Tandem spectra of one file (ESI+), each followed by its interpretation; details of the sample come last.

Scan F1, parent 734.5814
57.034 (10, C3H5O+), 59.050 (34, C3H7O+), 60.045 (100, C2H6NO+), 69.070 (7, C5H9+), 81.070 (7, C6H9+), 83.086 (8, C6H11+), 86.060 (12, C4H8NO+), 95.086 (9, C7H11+), 117.091 (7, C6H13O2+), 121.102 (6, C9H13+), 252.269 (11, C17H34N+), 264.269 (52, C18H34N+), 265.253 (16, C18H33O+), 265.272 (12), 272.258 (7, C16H34NO2+), 282.279 (98, C18H36NO+), 283.283 (21), 300.290 (30, C18H38NO2+), 536.506 (13, C34H66NO3+), 554.515 (63, C34H68NO4+), 555.518 (23), 572.525 (11, C34H70NO5+)
Best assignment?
Likely formula C40H79NO10 ([M+H]+, ion C40H80NO10+). Confidence 0.99. Retention 381 s.

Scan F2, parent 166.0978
82.053 (3), 83.061 (6, C4H7N2+ (loss of C4H5NO)), 84.045 (4, C4H6NO+ (loss of C4H6N2)), 120.081 (31), 124.087 (100, C6H10N3+ (loss of C2H2O)), 125.071 (14, C6H9N2O+ (loss of C2H3N)), 125.083 (62), 125.090 (13), 126.022 (4), 126.067 (24, C5H8N3O+ (loss of C3H4)), 149.071 (15, C8H9N2O+ (loss of NH3)), 150.067 (11, C7H8N3O+ (loss of CH4)), 166.098 (23, C8H12N3O+ precursor)
What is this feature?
Ion formula C8H12N3O+; adduct and structure open. Confidence 0.96. Retention 362 s.

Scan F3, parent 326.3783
57.070 (2, C4H9+), 62.061 (2), 71.086 (1, C5H11+), 85.101 (1, C6H13+), 186.222 (6, C12H28N+), 187.226 (1), 233.901 (1), 235.895 (1), 261.895 (2), 263.891 (1), 326.379 (100, C22H48N+ precursor)
Annotation?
Ion formula C22H48N+; adduct and structure open. Likely class: Organonitrogen compounds. Confidence 1.00. Retention 363 s.

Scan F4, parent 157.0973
56.050 (23, C3H6N+), 59.061 (34, C2H7N2+ (loss of C5H6O2)), 70.065 (54, C4H8N+ (loss of C3H5NO2)), 72.045 (29, C3H6NO+ (loss of C4H7NO)), 72.081 (36, C4H10N+ (loss of C3H3NO2)), 74.048 (23), 75.056 (32, C2H7N2O+ (loss of C5H6O)), 87.055 (59, C3H7N2O+ (loss of C4H6O)), 98.048 (100), 98.060 (40, C5H8NO+ (loss of C2H5NO)), 98.071 (59), 99.055 (52, C4H7N2O+ (loss of C3H6O)), 100.076 (35, C5H10NO+ (loss of C2H3NO)), 102.092 (38, C5H12NO+ (loss of C2HNO)), 110.072 (54), 112.076 (31, C6H10NO+ (loss of CH3NO)), 112.112 (54), 114.067 (24), 115.087 (24, C5H11N2O+ (loss of C2H2O)), 116.071 (51, C5H10NO2+ (loss of C2H3N)), 126.067 (29), 139.074 (64)
Which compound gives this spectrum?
Ion formula C7H13N2O2+; adduct and structure open. Confidence 0.99. Retention 381 s.

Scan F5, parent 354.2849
59.050 (21, C3H7O+), 87.044 (11, C4H7O2+), 103.076 (100, C5H11O2+), 104.079 (7)
Annotation?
Likely formula C17H36O6 ([M+NH4]+, ion C17H40NO6+). Likely class: Organooxygen compounds. Confidence 0.93. Retention 387 s.
Possible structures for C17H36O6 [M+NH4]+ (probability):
CCCCOCCOCCOCOCCOCCOCCCC (0.42)
other (0.58)

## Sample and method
Source: Mus musculus
Mass spectrometer: Q-Exactive
Run details: material: feces
Title: assorted dataset
Tags: hypoxia atherosclerosis sleep apnea
MassIVE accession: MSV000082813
